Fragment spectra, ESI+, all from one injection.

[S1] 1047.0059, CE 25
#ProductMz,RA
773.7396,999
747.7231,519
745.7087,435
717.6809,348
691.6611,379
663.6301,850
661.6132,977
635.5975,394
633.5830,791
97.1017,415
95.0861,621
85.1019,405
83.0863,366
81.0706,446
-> Ion formula probably C67H132NO6+. Retention 18.0 min.
Fragment ions: 81.0706 C6H9+; 83.0863 C6H11+; 85.1019 C6H13+; 95.0861 C7H11+; 97.1017 C7H13+; 633.5830 C41H77O4+; 663.6301 C43H83O4+; 691.6611 C45H87O4+; 717.6809 C47H89O4+; 745.7087 C49H93O4+; 773.7396 C51H97O4+

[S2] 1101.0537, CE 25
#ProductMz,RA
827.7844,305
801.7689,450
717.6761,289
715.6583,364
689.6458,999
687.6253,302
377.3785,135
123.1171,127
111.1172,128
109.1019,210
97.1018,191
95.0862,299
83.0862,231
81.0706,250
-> Ion formula probably C71H138NO6+. Retention 18.1 min.
Fragment ions: 81.0706 C6H9+; 83.0862 C6H11+; 95.0862 C7H11+; 97.1018 C7H13+; 109.1019 C8H13+; 111.1172 C8H15+; 123.1171 C9H15+; 377.3785 C26H49O+; 689.6458 C45H85O4+

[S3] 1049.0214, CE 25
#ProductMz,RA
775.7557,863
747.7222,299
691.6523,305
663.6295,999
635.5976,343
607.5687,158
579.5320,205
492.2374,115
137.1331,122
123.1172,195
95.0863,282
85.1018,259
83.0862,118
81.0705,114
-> The ion is C67H134NO6+. (p = 0.99). Retention 18.2 min.
Fragment ions: 81.0705 C6H9+; 83.0862 C6H11+; 85.1018 C6H13+; 95.0863 C7H11+; 123.1172 C9H15+; 137.1331 C10H17+; 607.5687 C39H75O4+; 663.6295 C43H83O4+; 775.7557 C51H99O4+

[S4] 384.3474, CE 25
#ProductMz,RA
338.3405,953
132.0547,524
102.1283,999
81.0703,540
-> The ion is C23H46NO3+. (p = 0.97). Retention 19.5 min.
Fragment ions: 81.0703 C6H9+; 102.1283 C6H16N+

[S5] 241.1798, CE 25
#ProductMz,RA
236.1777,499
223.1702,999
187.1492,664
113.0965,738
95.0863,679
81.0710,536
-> The ion is C14H25O3+. (p = 0.99). Retention 22.8 min.
Fragment ions: 81.0710 C6H9+; 95.0863 C7H11+; 113.0965 C7H13O+; 187.1492 C14H19+ loss of 3 H2O; 223.1702 C14H23O2+ loss of H2O

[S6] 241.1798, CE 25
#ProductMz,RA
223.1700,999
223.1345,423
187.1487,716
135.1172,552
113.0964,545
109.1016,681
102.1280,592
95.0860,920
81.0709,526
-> The ion is C14H25O3+. (p = 0.99). Retention 23.5 min.
Ranked candidates for C14H24O3 [M+H]+: CCCCCCCCCC(=O)OCC#CCO (in silico) 6%; oxacyclopentadecane-2,12-dione, O=C1CCCCCCCCCC(=O)OCCC1 3%; something else 91%
Fragment ions: 81.0709 C6H9+; 95.0860 C7H11+; 109.1016 C8H13+; 113.0964 C7H13O+; 135.1172 C10H15+; 187.1487 C14H19+ loss of 3 H2O; 223.1700 C14H23O2+ loss of H2O

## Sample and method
Source: Homo sapiens
MS platform: Thermo Q Exactive Orbitrap
Sample: extract: methanol-chloroform lipid extraction; genotype: STBD1 knockdown (shSTBD1); material: renal cancer cells; medium: DMEM with 10% fetal bovine serum; method: positive ion mode; strain: RCC4
Title: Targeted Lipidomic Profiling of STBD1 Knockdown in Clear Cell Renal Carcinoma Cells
